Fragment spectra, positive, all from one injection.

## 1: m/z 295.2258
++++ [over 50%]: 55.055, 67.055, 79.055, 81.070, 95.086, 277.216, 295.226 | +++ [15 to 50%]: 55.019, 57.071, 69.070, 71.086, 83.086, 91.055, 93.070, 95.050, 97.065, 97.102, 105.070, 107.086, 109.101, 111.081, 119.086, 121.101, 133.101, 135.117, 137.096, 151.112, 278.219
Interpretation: The ion is C18H31O3+. (p = 1.00). tR 161 s.
Peaks:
  m/z 55.019 C3H3O+
  m/z 55.055 C4H7+
  m/z 57.071 C4H9+
  m/z 67.055 C5H7+
  m/z 69.070 C5H9+
  m/z 71.086 C5H11+
  m/z 79.055 C6H7+
  m/z 81.070 C6H9+
  m/z 83.086 C6H11+
  m/z 91.055 C7H7+
  m/z 93.070 C7H9+
  m/z 95.050 C6H7O+
  m/z 95.086 C7H11+
  m/z 97.065 C6H9O+
  m/z 97.102 C7H13+
  m/z 105.070 C8H9+
  m/z 107.086 C8H11+
  m/z 109.101 C8H13+
  m/z 111.081 C7H11O+
  m/z 119.086 C9H11+
  m/z 121.101 C9H13+
  m/z 133.101 C10H13+
  m/z 135.117 C10H15+
  m/z 137.096 C9H13O+
  m/z 151.112 C10H15O+
  m/z 277.216 C18H29O2+ (loss of H2O)
  m/z 295.226 precursor

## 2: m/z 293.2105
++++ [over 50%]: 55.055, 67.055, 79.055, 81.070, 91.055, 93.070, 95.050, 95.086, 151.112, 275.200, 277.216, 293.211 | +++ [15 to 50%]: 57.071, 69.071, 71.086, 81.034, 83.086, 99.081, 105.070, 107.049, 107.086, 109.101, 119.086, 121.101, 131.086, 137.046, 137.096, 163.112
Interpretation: The ion is C18H29O3+. Class: Fatty Acyls. (p = 1.00). tR 162 s.
Peaks:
  m/z 55.055 C4H7+
  m/z 57.071 C4H9+
  m/z 67.055 C5H7+
  m/z 69.071 C5H9+
  m/z 71.086 C5H11+
  m/z 79.055 C6H7+
  m/z 81.034 C5H5O+
  m/z 81.070 C6H9+
  m/z 83.086 C6H11+
  m/z 91.055 C7H7+
  m/z 93.070 C7H9+
  m/z 95.050 C6H7O+
  m/z 95.086 C7H11+
  m/z 99.081 C6H11O+
  m/z 105.070 C8H9+
  m/z 107.049 C7H7O+
  m/z 107.086 C8H11+
  m/z 109.101 C8H13+
  m/z 119.086 C9H11+
  m/z 121.101 C9H13+
  m/z 131.086 C10H11+
  m/z 137.096 C9H13O+
  m/z 151.112 C10H15O+
  m/z 163.112 C11H15O+
  m/z 293.211 precursor

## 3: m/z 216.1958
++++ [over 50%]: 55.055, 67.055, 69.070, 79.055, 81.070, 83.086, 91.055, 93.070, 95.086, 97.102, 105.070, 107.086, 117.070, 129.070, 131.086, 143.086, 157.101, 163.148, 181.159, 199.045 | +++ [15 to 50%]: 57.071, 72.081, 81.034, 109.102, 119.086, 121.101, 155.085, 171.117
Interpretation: The ion is C12H26NO2+. (p = 0.99). tR 150 s.
Peaks:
  m/z 55.055 C4H7+
  m/z 57.071 C4H9+
  m/z 67.055 C5H7+
  m/z 69.070 C5H9+
  m/z 79.055 C6H7+
  m/z 81.034 C5H5O+
  m/z 81.070 C6H9+
  m/z 83.086 C6H11+
  m/z 91.055 C7H7+
  m/z 93.070 C7H9+
  m/z 95.086 C7H11+
  m/z 97.102 C7H13+
  m/z 105.070 C8H9+
  m/z 107.086 C8H11+
  m/z 109.102 C8H13+
  m/z 121.101 C9H13+ (loss of C3H13NO2)
  m/z 163.148 C12H19+ (loss of 2 H2O + NH3)
  m/z 181.159 C12H21O+ (loss of H2O + NH3)

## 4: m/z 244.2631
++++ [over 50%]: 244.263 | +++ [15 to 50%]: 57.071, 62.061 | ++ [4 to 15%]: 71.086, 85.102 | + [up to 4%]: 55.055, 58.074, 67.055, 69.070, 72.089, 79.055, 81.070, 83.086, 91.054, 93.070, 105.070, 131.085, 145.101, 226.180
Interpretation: The ion is C15H34NO+. (p = 1.00). tR 159 s.
Peaks:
  m/z 57.071 C4H9+
  m/z 62.061 C2H8NO+
  m/z 69.070 C5H9+
  m/z 71.086 C5H11+
  m/z 85.102 C6H13+
  m/z 244.263 precursor

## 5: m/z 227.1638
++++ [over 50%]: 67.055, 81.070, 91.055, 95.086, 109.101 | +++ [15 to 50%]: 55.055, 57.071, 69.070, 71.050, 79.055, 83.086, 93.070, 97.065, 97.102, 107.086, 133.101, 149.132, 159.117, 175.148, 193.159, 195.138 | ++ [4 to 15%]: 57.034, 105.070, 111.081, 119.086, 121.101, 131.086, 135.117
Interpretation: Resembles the [M+H]+ spectrum of FA 18:3;O (m/z 295.2268); the precursor differs by -C5H8. Ion C13H23O3+, neutral C13H22O3. The link is tentative. tR 162 s.
Peaks:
  m/z 55.055 C4H7+
  m/z 57.034 C3H5O+
  m/z 57.071 C4H9+
  m/z 67.055 C5H7+
  m/z 69.070 C5H9+
  m/z 71.050 C4H7O+
  m/z 79.055 C6H7+
  m/z 81.070 C6H9+
  m/z 83.086 C6H11+
  m/z 91.055 C7H7+
  m/z 93.070 C7H9+
  m/z 95.086 C7H11+
  m/z 97.065 C6H9O+
  m/z 97.102 C7H13+
  m/z 105.070 C8H9+
  m/z 107.086 C8H11+
  m/z 109.101 C8H13+
  m/z 111.081 C7H11O+
  m/z 119.086 C9H11+
  m/z 121.101 C9H13+
  m/z 131.086 C10H11+ (loss of C3H12O3)
  m/z 133.101 C10H13+ (loss of C3H10O3)
  m/z 135.117 C10H15+ (loss of C3H8O3)
  m/z 149.132 C11H17+ (loss of C2H6O3)
  m/z 159.117 C12H15+ (loss of CH8O3)

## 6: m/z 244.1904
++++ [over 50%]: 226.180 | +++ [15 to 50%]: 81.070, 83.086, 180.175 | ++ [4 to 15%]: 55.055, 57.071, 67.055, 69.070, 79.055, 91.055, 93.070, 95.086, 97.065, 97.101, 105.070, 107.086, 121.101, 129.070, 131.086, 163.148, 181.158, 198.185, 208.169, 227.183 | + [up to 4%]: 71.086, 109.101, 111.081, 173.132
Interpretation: C13H26NO3+; most likely C13H25NO3 as [M+H]+. No structure assigned. Class: Fatty Acyls. (p = 0.96). tR 152 s.
Peaks:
  m/z 55.055 C4H7+
  m/z 57.071 C4H9+
  m/z 67.055 C5H7+
  m/z 69.070 C5H9+
  m/z 79.055 C6H7+
  m/z 81.070 C6H9+
  m/z 83.086 C6H11+
  m/z 91.055 C7H7+
  m/z 93.070 C7H9+
  m/z 95.086 C7H11+
  m/z 97.065 C6H9O+
  m/z 97.101 C7H13+
  m/z 105.070 C8H9+
  m/z 107.086 C8H11+
  m/z 121.101 C9H13+
  m/z 129.070 C10H9+
  m/z 131.086 C10H11+
  m/z 163.148 C12H19+ (loss of CH7NO3)
  m/z 180.175 C12H22N+ (loss of CH2O2 + H2O)
  m/z 181.158 C12H21O+ (loss of CH5NO2)
  m/z 198.185 C12H24NO+ (loss of CH2O2)
  m/z 226.180 C13H24NO2+ (loss of H2O)
Chance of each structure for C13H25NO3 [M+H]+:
  13-amino-13-oxotridecanoic acid, NC(=O)CCCCCCCCCCCC(=O)O (in silico) (0.21)
  not listed (0.79)

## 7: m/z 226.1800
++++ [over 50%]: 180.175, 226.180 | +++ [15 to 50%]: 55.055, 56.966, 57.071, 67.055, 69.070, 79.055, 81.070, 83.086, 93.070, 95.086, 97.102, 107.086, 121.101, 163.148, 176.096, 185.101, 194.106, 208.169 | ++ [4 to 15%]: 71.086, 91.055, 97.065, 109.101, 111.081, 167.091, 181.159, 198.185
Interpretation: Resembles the [M+H-H2O]+ spectrum of FA 13:1;O2 (m/z 227.1642); the precursor differs by +HN -O. Ion formula C13H24NO2+. The link is tentative. Co-elutes with scan 6, which gives this ion as a fragment: possibly formed in the source. tR 152 s.
Peaks:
  m/z 55.055 C4H7+
  m/z 57.071 C4H9+
  m/z 67.055 C5H7+
  m/z 69.070 C5H9+
  m/z 71.086 C5H11+
  m/z 79.055 C6H7+
  m/z 81.070 C6H9+
  m/z 83.086 C6H11+
  m/z 93.070 C7H9+
  m/z 95.086 C7H11+
  m/z 97.065 C6H9O+
  m/z 97.102 C7H13+
  m/z 107.086 C8H11+
  m/z 109.101 C8H13+
  m/z 111.081 C7H11O+
  m/z 121.101 C9H13+
  m/z 163.148 C12H19+ (loss of CH5NO2)
  m/z 180.175 C12H22N+ (loss of CH2O2)
  m/z 181.159 C12H21O+ (loss of CH3NO)
  m/z 226.180 precursor

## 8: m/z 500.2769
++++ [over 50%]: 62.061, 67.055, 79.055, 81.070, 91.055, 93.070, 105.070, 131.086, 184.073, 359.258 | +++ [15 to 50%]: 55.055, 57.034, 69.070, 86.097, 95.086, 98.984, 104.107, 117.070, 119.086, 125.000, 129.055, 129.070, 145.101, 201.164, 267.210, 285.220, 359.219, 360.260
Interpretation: The ion is C25H43NO7P+. Class: Glycerophospholipids. (p = 0.91). tR 159 s.
Peaks:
  m/z 55.055 C4H7+
  m/z 57.034 C3H5O+
  m/z 62.061 C2H8NO+
  m/z 67.055 C5H7+
  m/z 69.070 C5H9+
  m/z 79.055 C6H7+
  m/z 81.070 C6H9+
  m/z 86.097 C5H12N+
  m/z 91.055 C7H7+
  m/z 93.070 C7H9+
  m/z 95.086 C7H11+
  m/z 98.984 H4O4P+
  m/z 104.107 C5H14NO+
  m/z 105.070 C8H9+
  m/z 117.070 C9H9+
  m/z 119.086 C9H11+
  m/z 125.000 C2H6O4P+
  m/z 129.055 C6H9O3+
  m/z 129.070 C10H9+
  m/z 131.086 C10H11+
  m/z 145.101 C11H13+
  m/z 201.164 C15H21+
  m/z 267.210 C13H32O3P+
  m/z 359.219 C15H36O7P+
  m/z 359.258 C23H35O3+

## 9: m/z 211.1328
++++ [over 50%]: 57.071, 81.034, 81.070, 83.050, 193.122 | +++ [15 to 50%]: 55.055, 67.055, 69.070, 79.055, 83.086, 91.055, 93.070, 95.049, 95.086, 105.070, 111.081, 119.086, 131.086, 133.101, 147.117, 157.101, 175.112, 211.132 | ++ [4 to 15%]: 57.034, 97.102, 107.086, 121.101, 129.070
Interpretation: The ion is C12H19O3+. (p = 1.00). tR 156 s.
Peaks:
  m/z 55.055 C4H7+
  m/z 57.034 C3H5O+
  m/z 57.071 C4H9+
  m/z 67.055 C5H7+
  m/z 69.070 C5H9+
  m/z 79.055 C6H7+
  m/z 81.034 C5H5O+
  m/z 81.070 C6H9+
  m/z 83.050 C5H7O+
  m/z 83.086 C6H11+
  m/z 91.055 C7H7+
  m/z 93.070 C7H9+
  m/z 95.049 C6H7O+
  m/z 95.086 C7H11+
  m/z 97.102 C7H13+
  m/z 105.070 C8H9+
  m/z 107.086 C8H11+
  m/z 111.081 C7H11O+
  m/z 119.086 C9H11+ (loss of C3H8O3)
  m/z 121.101 C9H13+ (loss of C3H6O3)
  m/z 129.070 C10H9+ (loss of C2H10O3)
  m/z 131.086 C10H11+ (loss of C2H8O3)
  m/z 133.101 C10H13+ (loss of C2H6O3)
  m/z 147.117 C11H15+ (loss of CH2O2 + H2O)
  m/z 157.101 C12H13+ (loss of 3 H2O)
  m/z 175.112 C12H15O+ (loss of 2 H2O)
  m/z 193.122 C12H17O2+ (loss of H2O)
  m/z 211.132 precursor
Chance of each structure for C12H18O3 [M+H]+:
  2-furan-octanoic acid, O=C(O)CCCCCCCc1ccco1 (0.47)
  not listed (0.53)

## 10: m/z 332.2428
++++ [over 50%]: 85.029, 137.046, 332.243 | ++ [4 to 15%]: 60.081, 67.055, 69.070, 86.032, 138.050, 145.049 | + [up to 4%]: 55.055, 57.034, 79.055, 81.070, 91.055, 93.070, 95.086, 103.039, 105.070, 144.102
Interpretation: Level 3: CAR 10:0;O | C17H33NO5 | [M+H]+. Only the carbons, unsaturation and extra oxygens of the chain are known. tR 147 s.
Peaks:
  m/z 60.081 C3H10N+
  m/z 67.055 C5H7+
  m/z 69.070 C5H9+
  m/z 85.029 C4H5O2+
  m/z 137.046 C4H9O5+
  m/z 145.049 C6H9O4+
  m/z 332.243 precursor

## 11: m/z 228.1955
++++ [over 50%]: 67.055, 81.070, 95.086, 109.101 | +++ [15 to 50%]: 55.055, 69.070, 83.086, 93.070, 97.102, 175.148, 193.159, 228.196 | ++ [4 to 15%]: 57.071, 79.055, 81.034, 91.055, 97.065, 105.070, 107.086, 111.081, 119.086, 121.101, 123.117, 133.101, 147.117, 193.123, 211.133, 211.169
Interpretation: The ion is C13H26NO2+. (p = 1.00). tR 156 s.
Peaks:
  m/z 55.055 C4H7+
  m/z 57.071 C4H9+
  m/z 67.055 C5H7+
  m/z 69.070 C5H9+
  m/z 79.055 C6H7+
  m/z 81.034 C5H5O+
  m/z 81.070 C6H9+
  m/z 83.086 C6H11+
  m/z 91.055 C7H7+
  m/z 93.070 C7H9+
  m/z 95.086 C7H11+
  m/z 97.065 C6H9O+
  m/z 97.102 C7H13+
  m/z 105.070 C8H9+
  m/z 107.086 C8H11+
  m/z 109.101 C8H13+
  m/z 111.081 C7H11O+
  m/z 119.086 C9H11+
  m/z 121.101 C9H13+
  m/z 123.117 C9H15+
  m/z 133.101 C10H13+ (loss of C3H13NO2)
  m/z 147.117 C11H15+ (loss of C2H11NO2)
  m/z 175.148 C13H19+ (loss of 2 H2O + NH3)
  m/z 193.159 C13H21O+ (loss of H2O + NH3)
  m/z 228.196 precursor

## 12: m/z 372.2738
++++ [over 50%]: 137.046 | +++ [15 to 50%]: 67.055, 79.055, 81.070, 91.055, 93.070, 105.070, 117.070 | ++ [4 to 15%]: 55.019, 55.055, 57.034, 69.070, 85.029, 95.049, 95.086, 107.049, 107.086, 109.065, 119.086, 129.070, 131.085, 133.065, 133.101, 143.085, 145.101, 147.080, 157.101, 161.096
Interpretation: The ion is C20H38NO5+. (p = 0.90). tR 157 s.
Peaks:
  m/z 55.019 C3H3O+
  m/z 55.055 C4H7+
  m/z 57.034 C3H5O+
  m/z 67.055 C5H7+
  m/z 69.070 C5H9+
  m/z 79.055 C6H7+
  m/z 81.070 C6H9+
  m/z 85.029 C4H5O2+
  m/z 91.055 C7H7+
  m/z 93.070 C7H9+
  m/z 95.049 C6H7O+
  m/z 95.086 C7H11+
  m/z 105.070 C8H9+
  m/z 107.049 C7H7O+
  m/z 107.086 C8H11+
  m/z 109.065 C7H9O+
  m/z 117.070 C9H9+
  m/z 119.086 C9H11+
  m/z 129.070 C10H9+
  m/z 131.085 C10H11+
  m/z 133.065 C9H9O+
  m/z 133.101 C10H13+
  m/z 137.046 C4H9O5+
  m/z 143.085 C11H11+
  m/z 145.101 C11H13+
  m/z 147.080 C10H11O+
  m/z 157.101 C12H13+
  m/z 161.096 C11H13O+
Chance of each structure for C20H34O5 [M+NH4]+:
  alprostadil, CCCCCC(O)C=CC1C(O)CC(=O)C1CCCCCCC(=O)O (0.23)
  Prostaglandin H1, CCCCCC(O)C=CC1C2CC(OO2)C1CCCCCCC(=O)O (0.05)
  not listed (0.72)

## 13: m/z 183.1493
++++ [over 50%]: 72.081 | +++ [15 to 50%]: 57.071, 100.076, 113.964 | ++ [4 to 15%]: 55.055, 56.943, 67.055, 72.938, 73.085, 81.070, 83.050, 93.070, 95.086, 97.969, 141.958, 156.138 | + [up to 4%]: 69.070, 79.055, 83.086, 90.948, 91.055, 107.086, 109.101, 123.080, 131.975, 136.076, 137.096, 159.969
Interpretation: The ion is C10H19N2O+. (p = 1.00). tR 147 s.
Peaks:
  m/z 55.055 C4H7+
  m/z 57.071 C4H9+
  m/z 67.055 C5H7+
  m/z 72.081 C4H10N+
  m/z 81.070 C6H9+
  m/z 83.050 C5H7O+
  m/z 93.070 C7H9+ (loss of C3H10N2O)
  m/z 95.086 C7H11+ (loss of C3H8N2O)
  m/z 100.076 C5H10NO+ (loss of C5H9N)
  m/z 156.138 C9H18NO+ (loss of HCN)

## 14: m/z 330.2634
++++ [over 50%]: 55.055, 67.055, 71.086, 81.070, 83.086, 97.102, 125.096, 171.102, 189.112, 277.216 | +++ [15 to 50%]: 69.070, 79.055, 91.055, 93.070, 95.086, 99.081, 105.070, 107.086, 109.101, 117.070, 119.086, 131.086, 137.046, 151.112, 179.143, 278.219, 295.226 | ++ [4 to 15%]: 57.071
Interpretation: C18H36NO4+; most likely C18H32O4 as [M+NH4]+. No structure assigned. Class: Fatty Acyls. (p = 0.96). tR 163 s.
Peaks:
  m/z 55.055 C4H7+
  m/z 57.071 C4H9+
  m/z 67.055 C5H7+
  m/z 69.070 C5H9+
  m/z 71.086 C5H11+
  m/z 79.055 C6H7+
  m/z 81.070 C6H9+
  m/z 83.086 C6H11+
  m/z 91.055 C7H7+
  m/z 93.070 C7H9+
  m/z 95.086 C7H11+
  m/z 97.102 C7H13+
  m/z 99.081 C6H11O+
  m/z 105.070 C8H9+
  m/z 107.086 C8H11+
  m/z 109.101 C8H13+
  m/z 117.070 C9H9+
  m/z 119.086 C9H11+
  m/z 125.096 C8H13O+
  m/z 131.086 C10H11+
  m/z 151.112 C10H15O+
  m/z 171.102 C9H15O3+
  m/z 179.143 C12H19O+
  m/z 189.112 C9H17O4+
  m/z 277.216 C18H29O2+ (loss of 2 H2O + NH3)
  m/z 295.226 C18H31O3+ (loss of H2O + NH3)

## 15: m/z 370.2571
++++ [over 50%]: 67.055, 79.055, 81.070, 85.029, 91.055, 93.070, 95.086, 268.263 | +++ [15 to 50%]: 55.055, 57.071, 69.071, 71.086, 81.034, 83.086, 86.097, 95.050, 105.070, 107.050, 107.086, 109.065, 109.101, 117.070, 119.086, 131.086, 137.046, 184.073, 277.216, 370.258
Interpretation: Lipid: CAR 13:2;O (C20H35NO5, [M+H]+). tR 163 s.
Peaks:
  m/z 55.055 C4H7+
  m/z 57.071 C4H9+
  m/z 67.055 C5H7+
  m/z 69.071 C5H9+
  m/z 71.086 C5H11+
  m/z 79.055 C6H7+
  m/z 81.034 C5H5O+
  m/z 81.070 C6H9+
  m/z 83.086 C6H11+
  m/z 85.029 C4H5O2+
  m/z 86.097 C5H12N+
  m/z 91.055 C7H7+
  m/z 93.070 C7H9+
  m/z 95.050 C6H7O+
  m/z 95.086 C7H11+
  m/z 105.070 C8H9+
  m/z 107.050 C7H7O+
  m/z 107.086 C8H11+
  m/z 109.065 C7H9O+
  m/z 109.101 C8H13+
  m/z 117.070 C9H9+
  m/z 119.086 C9H11+
  m/z 131.086 C10H11+
  m/z 268.263 C17H34NO+
  m/z 277.216 C18H29O2+ (loss of C2H7NO3)
  m/z 370.258 precursor

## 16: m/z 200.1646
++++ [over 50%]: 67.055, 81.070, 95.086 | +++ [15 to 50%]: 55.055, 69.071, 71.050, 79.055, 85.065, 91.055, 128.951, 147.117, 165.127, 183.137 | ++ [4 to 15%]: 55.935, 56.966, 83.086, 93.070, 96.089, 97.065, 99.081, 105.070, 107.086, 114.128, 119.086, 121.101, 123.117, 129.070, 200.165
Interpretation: The ion is C11H22NO2+. (p = 0.96). tR 148 s.
Peaks:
  m/z 55.055 C4H7+
  m/z 67.055 C5H7+
  m/z 69.071 C5H9+
  m/z 71.050 C4H7O+
  m/z 79.055 C6H7+
  m/z 81.070 C6H9+
  m/z 83.086 C6H11+
  m/z 85.065 C5H9O+
  m/z 91.055 C7H7+
  m/z 93.070 C7H9+
  m/z 95.086 C7H11+
  m/z 97.065 C6H9O+
  m/z 99.081 C6H11O+
  m/z 105.070 C8H9+ (loss of C3H13NO2)
  m/z 107.086 C8H11+ (loss of C3H11NO2)
  m/z 119.086 C9H11+ (loss of C2H11NO2)
  m/z 121.101 C9H13+ (loss of C2H9NO2)
  m/z 123.117 C9H15+ (loss of C2H7NO2)
  m/z 147.117 C11H15+ (loss of 2 H2O + NH3)
  m/z 165.127 C11H17O+ (loss of H2O + NH3)
  m/z 200.165 precursor

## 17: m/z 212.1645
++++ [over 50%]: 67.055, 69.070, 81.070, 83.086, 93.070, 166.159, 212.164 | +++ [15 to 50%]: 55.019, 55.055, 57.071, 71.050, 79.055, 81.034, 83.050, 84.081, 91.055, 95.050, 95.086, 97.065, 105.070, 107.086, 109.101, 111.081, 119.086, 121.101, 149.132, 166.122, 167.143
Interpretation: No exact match. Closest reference: Dodecanedioic acid, O=C(O)CCCCCCCCCCC(=O)O ([M+H-H2O]+ 213.1485), shifted by -0.9840 (+HN -O). Ion formula C12H22NO2+. The link is tentative. tR 148 s.
Peaks:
  m/z 55.055 C4H7+
  m/z 57.071 C4H9+
  m/z 67.055 C5H7+
  m/z 69.070 C5H9+
  m/z 71.050 C4H7O+
  m/z 79.055 C6H7+
  m/z 81.070 C6H9+
  m/z 83.050 C5H7O+
  m/z 83.086 C6H11+
  m/z 84.081 C5H10N+
  m/z 91.055 C7H7+
  m/z 93.070 C7H9+
  m/z 95.086 C7H11+
  m/z 97.065 C6H9O+
  m/z 105.070 C8H9+
  m/z 107.086 C8H11+
  m/z 109.101 C8H13+
  m/z 111.081 C7H11O+
  m/z 121.101 C9H13+ (loss of C3H9NO2)
  m/z 149.132 C11H17+ (loss of CH5NO2)
  m/z 166.159 C11H20N+ (loss of CH2O2)
  m/z 167.143 C11H19O+ (loss of CH3NO)
  m/z 212.164 precursor

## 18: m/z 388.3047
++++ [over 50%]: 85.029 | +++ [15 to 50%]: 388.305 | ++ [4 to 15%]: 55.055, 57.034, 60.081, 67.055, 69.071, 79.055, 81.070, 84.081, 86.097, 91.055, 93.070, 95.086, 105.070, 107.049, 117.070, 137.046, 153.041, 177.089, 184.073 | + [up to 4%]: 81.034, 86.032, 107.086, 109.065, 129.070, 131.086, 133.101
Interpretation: Level 3: CAR 14:0;O | C21H41NO5 | [M+H]+. tR 161 s.
Peaks:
  m/z 55.055 C4H7+
  m/z 57.034 C3H5O+
  m/z 60.081 C3H10N+
  m/z 67.055 C5H7+
  m/z 69.071 C5H9+
  m/z 79.055 C6H7+
  m/z 81.070 C6H9+
  m/z 84.081 C5H10N+
  m/z 85.029 C4H5O2+
  m/z 86.097 C5H12N+
  m/z 91.055 C7H7+
  m/z 93.070 C7H9+
  m/z 95.086 C7H11+
  m/z 105.070 C8H9+
  m/z 107.049 C7H7O+
  m/z 117.070 C9H9+
  m/z 137.046 C4H9O5+
  m/z 388.305 precursor

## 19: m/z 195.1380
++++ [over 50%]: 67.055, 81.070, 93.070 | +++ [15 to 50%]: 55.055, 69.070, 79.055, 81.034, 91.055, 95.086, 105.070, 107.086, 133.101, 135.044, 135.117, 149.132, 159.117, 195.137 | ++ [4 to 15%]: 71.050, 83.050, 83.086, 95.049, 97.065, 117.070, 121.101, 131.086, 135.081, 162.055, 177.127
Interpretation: The ion is C12H19O2+. (p = 1.00). tR 153 s.
Peaks:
  m/z 55.055 C4H7+
  m/z 67.055 C5H7+
  m/z 69.070 C5H9+
  m/z 71.050 C4H7O+
  m/z 79.055 C6H7+
  m/z 81.034 C5H5O+
  m/z 81.070 C6H9+
  m/z 83.050 C5H7O+
  m/z 83.086 C6H11+
  m/z 91.055 C7H7+
  m/z 93.070 C7H9+
  m/z 95.049 C6H7O+
  m/z 95.086 C7H11+
  m/z 97.065 C6H9O+ (loss of C6H10O)
  m/z 105.070 C8H9+ (loss of C4H10O2)
  m/z 107.086 C8H11+ (loss of C4H8O2)
  m/z 117.070 C9H9+ (loss of C3H10O2)
  m/z 121.101 C9H13+ (loss of C3H6O2)
  m/z 131.086 C10H11+ (loss of C2H8O2)
  m/z 133.101 C10H13+ (loss of C2H6O2)
  m/z 135.081 C9H11O+ (loss of C3H8O)
  m/z 135.117 C10H15+ (loss of C2H4O2)
  m/z 149.132 C11H17+ (loss of CH2O2)
  m/z 159.117 C12H15+ (loss of 2 H2O)
  m/z 177.127 C12H17O+ (loss of H2O)
  m/z 195.137 precursor

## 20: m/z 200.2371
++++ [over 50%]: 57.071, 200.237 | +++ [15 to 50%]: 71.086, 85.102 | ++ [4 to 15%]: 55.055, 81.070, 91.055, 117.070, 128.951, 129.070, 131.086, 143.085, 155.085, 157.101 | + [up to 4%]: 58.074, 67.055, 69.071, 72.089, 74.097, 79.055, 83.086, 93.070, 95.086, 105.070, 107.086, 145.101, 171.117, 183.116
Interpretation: The ion is C13H30N+. (p = 0.99). tR 160 s.
Peaks:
  m/z 55.055 C4H7+
  m/z 57.071 C4H9+
  m/z 69.071 C5H9+
  m/z 71.086 C5H11+
  m/z 85.102 C6H13+
  m/z 200.237 precursor

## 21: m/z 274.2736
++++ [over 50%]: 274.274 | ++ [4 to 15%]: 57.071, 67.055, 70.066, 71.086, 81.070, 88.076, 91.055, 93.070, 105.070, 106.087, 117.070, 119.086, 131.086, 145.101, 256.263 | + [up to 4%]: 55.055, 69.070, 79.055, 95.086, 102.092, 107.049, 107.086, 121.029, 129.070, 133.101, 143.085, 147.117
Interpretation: The ion is C16H36NO2+. Class: Fatty Acyls. (p = 1.00). tR 158 s.
Peaks:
  m/z 55.055 C4H7+
  m/z 57.071 C4H9+
  m/z 67.055 C5H7+
  m/z 69.070 C5H9+
  m/z 71.086 C5H11+
  m/z 79.055 C6H7+
  m/z 81.070 C6H9+
  m/z 93.070 C7H9+
  m/z 95.086 C7H11+
  m/z 107.086 C8H11+
  m/z 274.274 precursor

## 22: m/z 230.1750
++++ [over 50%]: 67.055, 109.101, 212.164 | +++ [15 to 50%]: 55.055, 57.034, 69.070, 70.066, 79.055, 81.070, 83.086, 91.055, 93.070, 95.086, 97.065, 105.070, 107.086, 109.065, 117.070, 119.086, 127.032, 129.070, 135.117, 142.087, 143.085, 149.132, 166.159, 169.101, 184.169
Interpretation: The ion is C12H24NO3+. (p = 0.99). tR 149 s.
Peaks:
  m/z 55.055 C4H7+
  m/z 57.034 C3H5O+
  m/z 67.055 C5H7+
  m/z 69.070 C5H9+
  m/z 70.066 C4H8N+
  m/z 79.055 C6H7+
  m/z 81.070 C6H9+
  m/z 83.086 C6H11+
  m/z 91.055 C7H7+
  m/z 93.070 C7H9+
  m/z 95.086 C7H11+
  m/z 97.065 C6H9O+
  m/z 105.070 C8H9+
  m/z 107.086 C8H11+
  m/z 109.065 C7H9O+
  m/z 109.101 C8H13+
  m/z 117.070 C9H9+
  m/z 119.086 C9H11+
  m/z 135.117 C10H15+ (loss of C2H9NO3)
  m/z 142.087 C7H12NO2+ (loss of C5H12O)
  m/z 149.132 C11H17+ (loss of CH7NO3)
  m/z 166.159 C11H20N+ (loss of CH2O2 + H2O)
  m/z 184.169 C11H22NO+ (loss of CH2O2)
  m/z 212.164 C12H22NO2+ (loss of H2O)

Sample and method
Sample origin: Mus musculus
Acquired on: Q Exactive
Study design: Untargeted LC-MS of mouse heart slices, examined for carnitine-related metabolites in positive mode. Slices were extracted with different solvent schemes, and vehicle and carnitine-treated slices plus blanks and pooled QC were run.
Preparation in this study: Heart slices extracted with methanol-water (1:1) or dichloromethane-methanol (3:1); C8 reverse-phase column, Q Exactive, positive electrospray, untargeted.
Extract: aqueous only, no organic extraction
Material: heart slices
Method: C8 column, positive mode, Q Exactive
Latitude and longitude as deposited: 35.19 N, 97.44 W
Study: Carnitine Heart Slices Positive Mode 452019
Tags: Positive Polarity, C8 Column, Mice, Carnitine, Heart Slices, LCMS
